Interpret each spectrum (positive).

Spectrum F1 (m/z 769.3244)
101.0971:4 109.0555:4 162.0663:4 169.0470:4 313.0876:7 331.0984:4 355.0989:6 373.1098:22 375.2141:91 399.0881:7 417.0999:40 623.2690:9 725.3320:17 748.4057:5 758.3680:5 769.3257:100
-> C35H54NaO17+; most likely C35H54O17 as [M+Na]+. No structure assigned. This ion alone may not settle the call. Confidence 0.92. Eluted at 295 s.
Peaks:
- 101.0971 C6H13O+
- 169.0470 C6H10NaO4+
- 313.0876 C21H13O3+
- 331.0984 C21H15O4+
- 355.0989 C14H20NaO9+
- 373.1098 C14H22NaO10+
- 375.2141 C20H32NaO5+
- 417.0999 C15H22NaO12+
- 623.2690 C29H44NaO13+ (loss of C6H10O4)
- 769.3257 C35H54NaO17+ precursor

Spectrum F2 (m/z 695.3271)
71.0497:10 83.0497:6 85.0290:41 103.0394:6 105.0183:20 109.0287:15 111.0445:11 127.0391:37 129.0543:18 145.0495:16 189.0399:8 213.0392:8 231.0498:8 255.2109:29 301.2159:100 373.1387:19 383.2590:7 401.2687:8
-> The ion is C35H51O14+. Confidence 0.95. Eluted at 296 s.
Peaks:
- 71.0497 C4H7O+
- 83.0497 C5H7O+
- 85.0290 C4H5O2+
- 103.0394 C4H7O3+
- 105.0183 C3H5O4+
- 109.0287 C6H5O2+
- 111.0445 C6H7O2+
- 127.0391 C6H7O3+
- 129.0543 C6H9O3+
- 145.0495 C6H9O4+
- 189.0399 C7H9O6+
- 213.0392 C9H9O6+
- 231.0498 C9H11O7+
- 255.2109 C19H27+
- 301.2159 C20H29O2+
- 383.2590 C25H35O3+
- 401.2687 C25H37O4+

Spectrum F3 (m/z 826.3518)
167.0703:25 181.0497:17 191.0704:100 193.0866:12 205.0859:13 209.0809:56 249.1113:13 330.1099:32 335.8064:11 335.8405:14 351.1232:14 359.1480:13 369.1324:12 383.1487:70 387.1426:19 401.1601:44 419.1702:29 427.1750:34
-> C39H56NO18+; most likely C39H52O18 as [M+NH4]+. No structure assigned. Confidence 0.91. Eluted at 297 s.
Peaks:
- 167.0703 C9H11O3+
- 181.0497 C9H9O4+
- 191.0704 C11H11O3+
- 193.0866 C11H13O3+
- 205.0859 C12H13O3+
- 209.0809 C11H13O4+
- 249.1113 C14H17O4+
- 330.1099 C18H18O6+•
- 351.1232 C21H19O5+
- 359.1480 C20H23O6+
- 369.1324 C21H21O6+
- 383.1487 C22H23O6+
- 387.1426 C21H23O7+
- 401.1601 C22H25O7+
- 419.1702 C22H27O8+
- 427.1750 C24H27O7+

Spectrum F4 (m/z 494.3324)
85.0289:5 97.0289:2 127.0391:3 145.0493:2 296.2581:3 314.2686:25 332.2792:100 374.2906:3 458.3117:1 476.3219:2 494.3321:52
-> C24H48NO9+; most likely C24H47NO9 as [M+H]+. No structure assigned. Likely class: Fatty Acyls. Confidence 0.99. Eluted at 298 s.
Peaks:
- 85.0289 C4H5O2+
- 314.2686 C18H36NO3+ (loss of C6H12O6)
- 332.2792 C18H38NO4+ (loss of C6H10O5)
- 494.3321 C24H48NO9+ precursor

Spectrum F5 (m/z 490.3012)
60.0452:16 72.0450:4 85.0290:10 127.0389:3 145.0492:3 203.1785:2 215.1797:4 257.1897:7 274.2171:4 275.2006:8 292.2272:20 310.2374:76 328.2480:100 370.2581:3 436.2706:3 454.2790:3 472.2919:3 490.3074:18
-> The ion is C24H44NO9+. Confidence 1.00. Eluted at 301 s.
Peaks:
- 60.0452 C2H6NO+
- 72.0450 C3H6NO+
- 85.0290 C4H5O2+
- 257.1897 C18H25O+
- 292.2272 C18H30NO2+ (loss of C6H14O7)
- 310.2374 C18H32NO3+ (loss of C6H12O6)
- 328.2480 C18H34NO4+ (loss of C6H10O5)
- 490.3074 C24H44NO9+ precursor

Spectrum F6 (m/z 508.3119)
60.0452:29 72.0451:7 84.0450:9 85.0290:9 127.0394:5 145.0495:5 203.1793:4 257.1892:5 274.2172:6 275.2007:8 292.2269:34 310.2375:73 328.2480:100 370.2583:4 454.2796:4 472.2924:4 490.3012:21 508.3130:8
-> The ion is C24H46NO10+. Likely class: Fatty Acyls. Confidence 1.00. Eluted at 301 s.
Peaks:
- 60.0452 C2H6NO+
- 72.0451 C3H6NO+
- 84.0450 C4H6NO+
- 85.0290 C4H5O2+
- 127.0394 C6H7O3+
- 145.0495 C6H9O4+
- 257.1892 C18H25O+
- 274.2172 C18H28NO+
- 275.2007 C18H27O2+
- 310.2375 C18H32NO3+ (loss of C6H14O7)
- 328.2480 C18H34NO4+ (loss of C6H12O6)
- 454.2796 C24H40NO7+ (loss of 3 H2O)
- 490.3012 C24H44NO9+ (loss of H2O)
- 508.3130 C24H46NO10+ precursor

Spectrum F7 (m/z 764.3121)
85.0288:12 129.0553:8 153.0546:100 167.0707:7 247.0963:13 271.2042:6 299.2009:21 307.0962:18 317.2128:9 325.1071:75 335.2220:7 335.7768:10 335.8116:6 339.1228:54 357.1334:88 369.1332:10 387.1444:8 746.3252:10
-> C37H50NO16+; most likely C37H46O16 as [M+NH4]+. No structure assigned. Confidence 0.95. Eluted at 302 s.
Peaks:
- 85.0288 C4H5O2+
- 129.0553 C6H9O3+
- 153.0546 C8H9O3+
- 167.0707 C9H11O3+
- 247.0963 C14H15O4+
- 299.2009 C20H27O2+
- 307.0962 C19H15O4+
- 317.2128 C20H29O3+
- 325.1071 C19H17O5+
- 335.2220 C20H31O4+
- 339.1228 C20H19O5+
- 357.1334 C20H21O6+
- 369.1332 C21H21O6+
- 387.1444 C21H23O7+
Ranked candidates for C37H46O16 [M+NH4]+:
- 0.12 COc1cc(C(O)C(CO)Oc2c(OC)cc(C3Oc4c(OC)cc(C=CCO)cc4C3COC3OC(CO)C(O)C(O)C3O)cc2OC)ccc1O
- 0.03 COc1cc(C(O)C(CO)Oc2c(OC)cc(C3Oc4c(OC)cc(C=CCO)cc4C3CO)cc2OC)ccc1OC1OC(CO)C(O)C(O)C1O (in silico)
- 0.85 none of these

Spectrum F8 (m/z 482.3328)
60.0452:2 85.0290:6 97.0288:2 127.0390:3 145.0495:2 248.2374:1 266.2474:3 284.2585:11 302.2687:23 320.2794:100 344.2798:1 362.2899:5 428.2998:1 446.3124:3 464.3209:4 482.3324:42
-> C23H48NO9+; most likely C23H47NO9 as [M+H]+. No structure assigned. Confidence 0.97. Eluted at 305 s.
Peaks:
- 85.0290 C4H5O2+
- 284.2585 C17H34NO2+ (loss of C6H14O7)
- 302.2687 C17H36NO3+ (loss of C6H12O6)
- 320.2794 C17H38NO4+ (loss of C6H10O5)
- 362.2899 C19H40NO5+ (loss of C4H8O4)
- 482.3324 C23H48NO9+ precursor

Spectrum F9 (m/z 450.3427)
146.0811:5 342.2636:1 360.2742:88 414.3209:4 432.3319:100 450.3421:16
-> Formula only (level 4): C23H47NO7, [M+H]+. Eluted at 306 s.
Peaks:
- 146.0811 C6H12NO3+
- 360.2742 C19H38NO5+ (loss of C4H10O2)
- 432.3319 C23H46NO6+ (loss of H2O)
- 450.3421 C23H48NO7+ precursor

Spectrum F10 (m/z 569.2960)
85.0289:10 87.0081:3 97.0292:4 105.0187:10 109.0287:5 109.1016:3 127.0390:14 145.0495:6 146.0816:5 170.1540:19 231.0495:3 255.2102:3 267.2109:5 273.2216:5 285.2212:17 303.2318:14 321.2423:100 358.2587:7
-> C29H45O11+; most likely C29H44O11 as [M+H]+. No structure assigned. Confidence 0.97. Eluted at 309 s.
Peaks:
- 85.0289 C4H5O2+
- 105.0187 C3H5O4+
- 109.0287 C6H5O2+
- 127.0390 C6H7O3+
- 145.0495 C6H9O4+
- 267.2109 C20H27+
- 273.2216 C19H29O+
- 285.2212 C20H29O+
- 303.2318 C20H31O2+
- 321.2423 C20H33O3+

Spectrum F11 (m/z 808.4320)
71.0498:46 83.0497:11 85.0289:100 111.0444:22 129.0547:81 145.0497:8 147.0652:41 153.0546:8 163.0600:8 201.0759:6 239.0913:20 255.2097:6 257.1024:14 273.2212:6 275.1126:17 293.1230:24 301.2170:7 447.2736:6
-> C38H66NO17+; most likely C38H62O17 as [M+NH4]+. No structure assigned. Confidence 0.90. Eluted at 310 s.
Peaks:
- 71.0498 C4H7O+
- 83.0497 C5H7O+
- 85.0289 C4H5O2+
- 111.0444 C6H7O2+
- 129.0547 C6H9O3+
- 145.0497 C6H9O4+
- 147.0652 C6H11O4+
- 153.0546 C8H9O3+
- 163.0600 C6H11O5+
- 201.0759 C9H13O5+
- 239.0913 C12H15O5+
- 255.2097 C19H27+
- 257.1024 C12H17O6+
- 273.2212 C19H29O+
- 275.1126 C12H19O7+
- 293.1230 C12H21O8+
- 301.2170 C20H29O2+
- 447.2736 C26H39O6+

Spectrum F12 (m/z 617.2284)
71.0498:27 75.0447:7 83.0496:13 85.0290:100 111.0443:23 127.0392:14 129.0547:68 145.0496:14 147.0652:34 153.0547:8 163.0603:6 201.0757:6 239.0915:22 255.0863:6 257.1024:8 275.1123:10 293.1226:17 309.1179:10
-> The ion is C24H41O18+. Confidence 0.91. Eluted at 310 s.
Peaks:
- 71.0498 C4H7O+
- 75.0447 C3H7O2+
- 83.0496 C5H7O+
- 85.0290 C4H5O2+
- 111.0443 C6H7O2+
- 127.0392 C6H7O3+
- 129.0547 C6H9O3+
- 145.0496 C6H9O4+
- 147.0652 C6H11O4+
- 153.0547 C8H9O3+
- 163.0603 C6H11O5+
- 201.0757 C9H13O5+
- 239.0915 C12H15O5+
- 255.0863 C12H15O6+
- 257.1024 C12H17O6+
- 275.1123 C12H19O7+
- 293.1226 C12H21O8+
- 309.1179 C12H21O9+

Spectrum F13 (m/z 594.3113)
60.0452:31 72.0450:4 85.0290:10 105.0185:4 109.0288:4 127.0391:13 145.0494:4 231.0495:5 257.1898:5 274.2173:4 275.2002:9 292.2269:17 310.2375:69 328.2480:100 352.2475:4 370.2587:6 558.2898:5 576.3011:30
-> The ion is C27H48NO13+. Confidence 1.00. Eluted at 311 s.
Peaks:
- 60.0452 C2H6NO+
- 85.0290 C4H5O2+
- 109.0288 C6H5O2+
- 127.0391 C6H7O3+
- 145.0494 C6H9O4+
- 231.0495 C9H11O7+
- 257.1898 C18H25O+
- 275.2002 C18H27O2+
- 292.2269 C18H30NO2+
- 310.2375 C18H32NO3+
- 328.2480 C18H34NO4+
- 370.2587 C20H36NO5+
- 558.2898 C27H44NO11+ (loss of 2 H2O)
- 576.3011 C27H46NO12+ (loss of H2O)

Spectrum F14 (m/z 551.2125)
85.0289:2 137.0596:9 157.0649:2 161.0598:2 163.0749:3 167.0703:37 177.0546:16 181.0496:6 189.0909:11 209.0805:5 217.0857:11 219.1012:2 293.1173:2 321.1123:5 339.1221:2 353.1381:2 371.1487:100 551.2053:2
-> The ion is C27H35O12+. Confidence 0.99. Eluted at 311 s.
Peaks:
- 137.0596 C8H9O2+
- 167.0703 C9H11O3+
- 177.0546 C10H9O3+
- 181.0496 C9H9O4+
- 189.0909 C12H13O2+
- 209.0805 C11H13O4+
- 217.0857 C13H13O3+
- 371.1487 C21H23O6+ (loss of C6H12O6)

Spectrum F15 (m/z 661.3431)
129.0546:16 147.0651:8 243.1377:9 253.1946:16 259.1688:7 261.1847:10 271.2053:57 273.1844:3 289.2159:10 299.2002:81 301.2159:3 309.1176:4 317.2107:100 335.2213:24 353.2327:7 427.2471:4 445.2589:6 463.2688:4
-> C32H53O14+; most likely C32H52O14 as [M+H]+. No structure assigned. Confidence 0.97. Eluted at 311 s.
Peaks:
- 129.0546 C6H9O3+
- 147.0651 C6H11O4+
- 243.1377 C16H19O2+
- 253.1946 C19H25+
- 259.1688 C17H23O2+
- 261.1847 C17H25O2+
- 271.2053 C19H27O+
- 289.2159 C19H29O2+
- 299.2002 C20H27O2+
- 309.1176 C12H21O9+
- 317.2107 C20H29O3+
- 335.2213 C20H31O4+
- 353.2327 C20H33O5+
- 463.2688 C26H39O7+ (loss of C6H14O7)

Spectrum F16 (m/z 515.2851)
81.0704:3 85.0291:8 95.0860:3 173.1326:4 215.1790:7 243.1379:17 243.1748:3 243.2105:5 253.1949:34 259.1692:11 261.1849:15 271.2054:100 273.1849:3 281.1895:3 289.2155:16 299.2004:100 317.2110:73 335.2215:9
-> C26H43O10+; most likely C26H42O10 as [M+H]+. No structure assigned. Confidence 0.96. Eluted at 312 s.
Peaks:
- 85.0291 C4H5O2+
- 173.1326 C13H17+
- 215.1790 C16H23+
- 243.1379 C16H19O2+
- 243.2105 C18H27+
- 253.1949 C19H25+
- 259.1692 C17H23O2+
- 261.1849 C17H25O2+
- 271.2054 C19H27O+
- 289.2155 C19H29O2+
- 317.2110 C20H29O3+ (loss of C6H14O7)
- 335.2215 C20H31O4+ (loss of C6H12O6)

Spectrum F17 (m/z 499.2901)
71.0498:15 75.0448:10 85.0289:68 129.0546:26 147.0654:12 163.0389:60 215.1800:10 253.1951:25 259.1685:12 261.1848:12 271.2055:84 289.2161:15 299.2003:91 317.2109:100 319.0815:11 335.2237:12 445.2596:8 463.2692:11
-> C26H43O9+; most likely C26H42O9 as [M+H]+. No structure assigned. Confidence 0.93. Eluted at 312 s.
Peaks:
- 71.0498 C4H7O+
- 75.0448 C3H7O2+
- 85.0289 C4H5O2+
- 129.0546 C6H9O3+
- 147.0654 C6H11O4+
- 163.0389 C9H7O3+
- 215.1800 C16H23+
- 253.1951 C19H25+
- 259.1685 C17H23O2+
- 261.1848 C17H25O2+
- 271.2055 C19H27O+
- 289.2161 C19H29O2+
- 317.2109 C20H29O3+ (loss of C6H14O6)
- 335.2237 C20H31O4+ (loss of C6H12O5)
- 445.2596 C26H37O6+ (loss of 3 H2O)
- 463.2692 C26H39O7+ (loss of 2 H2O)

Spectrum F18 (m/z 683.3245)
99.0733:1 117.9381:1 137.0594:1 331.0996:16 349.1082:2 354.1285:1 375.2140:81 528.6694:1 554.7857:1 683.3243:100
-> C32H52NaO14+; most likely C32H52O14 as [M+Na]+. No structure assigned. Likely class: Prenol lipids. Confidence 0.99. Eluted at 313 s.
Peaks:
- 331.0996 C12H20NaO9+
- 375.2140 C20H32NaO5+
- 683.3243 C32H52NaO14+ precursor

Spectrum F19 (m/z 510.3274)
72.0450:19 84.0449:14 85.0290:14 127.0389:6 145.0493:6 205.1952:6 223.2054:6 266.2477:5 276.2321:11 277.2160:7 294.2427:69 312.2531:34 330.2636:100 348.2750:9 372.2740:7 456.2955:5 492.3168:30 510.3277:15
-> C24H48NO10+; most likely C24H47NO10 as [M+H]+. No structure assigned. Confidence 0.99. Eluted at 313 s.
Peaks:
- 72.0450 C3H6NO+
- 84.0449 C4H6NO+
- 85.0290 C4H5O2+
- 127.0389 C6H7O3+
- 145.0493 C6H9O4+
- 205.1952 C15H25+
- 223.2054 C15H27O+
- 266.2477 C17H32NO+
- 276.2321 C18H30NO+
- 277.2160 C18H29O2+
- 312.2531 C18H34NO3+ (loss of C6H14O7)
- 330.2636 C18H36NO4+ (loss of C6H12O6)
- 348.2750 C18H38NO5+ (loss of C6H10O5)
- 372.2740 C20H38NO5+ (loss of C4H10O5)
- 456.2955 C24H42NO7+ (loss of 3 H2O)
- 492.3168 C24H46NO9+ (loss of H2O)
- 510.3277 C24H48NO10+ precursor

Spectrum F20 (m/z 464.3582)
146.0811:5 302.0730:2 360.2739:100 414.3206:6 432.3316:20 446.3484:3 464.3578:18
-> Formula only (level 4): ion C24H50NO7+; adduct uncertain. Eluted at 315 s.
Peaks:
- 146.0811 C6H12NO3+
- 360.2739 C19H38NO5+ (loss of C5H12O2)
- 414.3206 C23H44NO5+ (loss of CH6O2)
- 432.3316 C23H46NO6+ (loss of CH4O)
- 464.3578 C24H50NO7+ precursor

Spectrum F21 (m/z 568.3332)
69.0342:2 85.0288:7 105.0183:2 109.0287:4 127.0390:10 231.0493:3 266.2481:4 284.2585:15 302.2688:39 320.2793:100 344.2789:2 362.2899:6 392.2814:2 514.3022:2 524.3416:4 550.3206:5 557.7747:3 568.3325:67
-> C26H50NO12+; most likely C26H49NO12 as [M+H]+. No structure assigned. Confidence 0.98. Eluted at 317 s.
Peaks:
- 85.0288 C4H5O2+
- 109.0287 C6H5O2+
- 127.0390 C6H7O3+
- 284.2585 C17H34NO2+
- 302.2688 C17H36NO3+
- 320.2793 C17H38NO4+
- 362.2899 C19H40NO5+
- 550.3206 C26H48NO11+ (loss of H2O)
- 568.3325 C26H50NO12+ precursor

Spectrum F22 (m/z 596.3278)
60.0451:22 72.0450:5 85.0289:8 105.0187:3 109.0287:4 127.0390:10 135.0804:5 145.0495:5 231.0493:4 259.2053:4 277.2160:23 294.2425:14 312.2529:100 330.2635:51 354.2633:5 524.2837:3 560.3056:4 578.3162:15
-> The ion is C27H50NO13+. Confidence 0.99. Eluted at 318 s.
Peaks:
- 60.0451 C2H6NO+
- 72.0450 C3H6NO+
- 85.0289 C4H5O2+
- 109.0287 C6H5O2+
- 127.0390 C6H7O3+
- 135.0804 C9H11O+
- 145.0495 C6H9O4+
- 259.2053 C18H27O+
- 277.2160 C18H29O2+
- 294.2425 C18H32NO2+
- 312.2529 C18H34NO3+
- 330.2635 C18H36NO4+
- 354.2633 C20H36NO4+
- 578.3162 C27H48NO12+ (loss of H2O)

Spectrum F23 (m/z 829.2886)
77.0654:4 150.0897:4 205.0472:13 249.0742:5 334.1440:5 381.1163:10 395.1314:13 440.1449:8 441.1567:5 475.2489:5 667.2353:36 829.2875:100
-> C39H50NaO18+; most likely C39H50O18 as [M+Na]+. No structure assigned. Confidence 0.96. Eluted at 319 s.
Peaks:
- 205.0472 C9H10NaO4+
- 249.0742 C11H14NaO5+
- 381.1163 C16H22NaO9+
- 395.1314 C17H24NaO9+
- 475.2489 C30H35O5+
- 667.2353 C33H40NaO13+ (loss of C6H10O5)
- 829.2875 C39H50NaO18+ precursor
Ranked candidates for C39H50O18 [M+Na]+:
- 0.29 COc1cc(C2OCC3C(c4cc(OC)c(OC(CO)C(O)c5cc(OC)c(OC6OC(CO)C(O)C(O)C6O)c(OC)c5)c(OC)c4)OCC23)cc(OC)c1O
- 0.07 COc1cc(C(O)C(CO)Oc2c(OC)cc(C3OCC4C(c5cc(OC)c(OC6OC(CO)C(O)C(O)C6O)c(OC)c5)OCC34)cc2OC)cc(OC)c1O
- 0.03 COc1cc(C2OCC3C(c4cc(OC)c(OC(CO)C(O)c5ccc(OC)c(OC6OC(CO)C(O)C(O)C6O)c5OC)c(OC)c4)OCC23)cc(OC)c1O (in silico)
- 0.61 none of these

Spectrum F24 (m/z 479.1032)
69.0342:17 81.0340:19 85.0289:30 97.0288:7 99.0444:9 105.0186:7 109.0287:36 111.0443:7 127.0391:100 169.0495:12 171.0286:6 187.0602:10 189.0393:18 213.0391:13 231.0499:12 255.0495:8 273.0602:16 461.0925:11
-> Ion formula probably C18H23O15+. Confidence 0.77. Eluted at 320 s.
Peaks:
- 69.0342 C4H5O+
- 81.0340 C5H5O+
- 85.0289 C4H5O2+
- 97.0288 C5H5O2+
- 99.0444 C5H7O2+
- 105.0186 C3H5O4+
- 109.0287 C6H5O2+
- 111.0443 C6H7O2+
- 127.0391 C6H7O3+
- 169.0495 C8H9O4+
- 171.0286 C7H7O5+
- 187.0602 C8H11O5+
- 189.0393 C7H9O6+
- 213.0391 C9H9O6+
- 231.0499 C9H11O7+
- 255.0495 C11H11O7+
- 273.0602 C11H13O8+
- 461.0925 C18H21O14+ (loss of H2O)

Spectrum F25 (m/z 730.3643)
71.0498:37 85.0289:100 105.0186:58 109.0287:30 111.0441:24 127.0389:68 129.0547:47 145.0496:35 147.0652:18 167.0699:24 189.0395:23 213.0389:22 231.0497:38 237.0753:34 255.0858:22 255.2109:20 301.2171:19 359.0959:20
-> C35H56NO15+; most likely C35H52O15 as [M+NH4]+. No structure assigned. Confidence 0.99. Eluted at 320 s.
Peaks:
- 71.0498 C4H7O+
- 85.0289 C4H5O2+
- 105.0186 C3H5O4+
- 109.0287 C6H5O2+
- 111.0441 C6H7O2+
- 127.0389 C6H7O3+
- 129.0547 C6H9O3+
- 145.0496 C6H9O4+
- 147.0652 C6H11O4+
- 167.0699 C9H11O3+
- 189.0395 C7H9O6+
- 213.0389 C9H9O6+
- 231.0497 C9H11O7+
- 237.0753 C12H13O5+
- 255.0858 C12H15O6+
- 255.2109 C19H27+
- 301.2171 C20H29O2+
- 359.0959 C15H19O10+

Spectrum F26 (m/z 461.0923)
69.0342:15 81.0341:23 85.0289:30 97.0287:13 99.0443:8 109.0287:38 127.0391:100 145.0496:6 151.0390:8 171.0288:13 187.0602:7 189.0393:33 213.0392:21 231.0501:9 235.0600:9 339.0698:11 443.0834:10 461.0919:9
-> Ion formula probably C18H21O14+. Confidence 0.75. Eluted at 321 s.
Peaks:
- 69.0342 C4H5O+
- 81.0341 C5H5O+
- 85.0289 C4H5O2+
- 97.0287 C5H5O2+
- 99.0443 C5H7O2+
- 109.0287 C6H5O2+
- 127.0391 C6H7O3+
- 145.0496 C6H9O4+
- 151.0390 C8H7O3+
- 171.0288 C7H7O5+
- 187.0602 C8H11O5+
- 189.0393 C7H9O6+
- 213.0392 C9H9O6+
- 231.0501 C9H11O7+
- 235.0600 C12H11O5+
- 339.0698 C15H15O9+ (loss of C3H6O5)
- 443.0834 C18H19O13+ (loss of H2O)
- 461.0919 C18H21O14+ precursor

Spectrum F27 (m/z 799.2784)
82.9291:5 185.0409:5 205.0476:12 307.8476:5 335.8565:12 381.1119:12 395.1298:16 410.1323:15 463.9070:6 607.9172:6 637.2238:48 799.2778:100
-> C38H48NaO17+; most likely C38H48O17 as [M+Na]+. No structure assigned. Confidence 0.95. Eluted at 323 s.
Peaks:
- 205.0476 C9H10NaO4+
- 637.2238 C32H38NaO12+ (loss of C6H10O5)
- 799.2778 C38H48NaO17+ precursor
Ranked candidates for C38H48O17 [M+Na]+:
- 0.06 COc1cc(C2Oc3c(OC)cc(C=CCO)cc3C2CO)cc(OC)c1OC(CO)C(O)c1cc(OC)c(OC2OC(CO)C(O)C(O)C2O)c(OC)c1 (in silico)
- 0.05 COc1cc(C2OCC3C(c4cc(OC)c(OC(CO)C(O)c5cc(OC)c(OC6OC(CO)C(O)C(O)C6O)c(OC)c5)c(OC)c4)OCC23)ccc1O (in silico)
- 0.89 none of these

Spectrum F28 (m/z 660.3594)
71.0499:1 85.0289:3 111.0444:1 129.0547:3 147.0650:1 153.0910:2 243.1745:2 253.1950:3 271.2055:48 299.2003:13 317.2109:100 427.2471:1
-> C32H54NO13+; most likely C32H50O13 as [M+NH4]+. No structure assigned. Confidence 0.99. Eluted at 324 s.
Peaks:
- 271.2055 C19H27O+
- 299.2003 C20H27O2+
- 317.2109 C20H29O3+

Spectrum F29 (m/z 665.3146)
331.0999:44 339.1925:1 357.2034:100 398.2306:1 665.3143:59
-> The ion is C32H50NaO13+. Confidence 0.97. Eluted at 324 s.
Peaks:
- 331.0999 C12H20NaO9+
- 357.2034 C20H30NaO4+
- 665.3143 C32H50NaO13+ precursor

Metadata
Source: Stokesia
Acquired on: Orbitrap Fusion
Setting: botanical garden, adult live plants
Material: stem
Study: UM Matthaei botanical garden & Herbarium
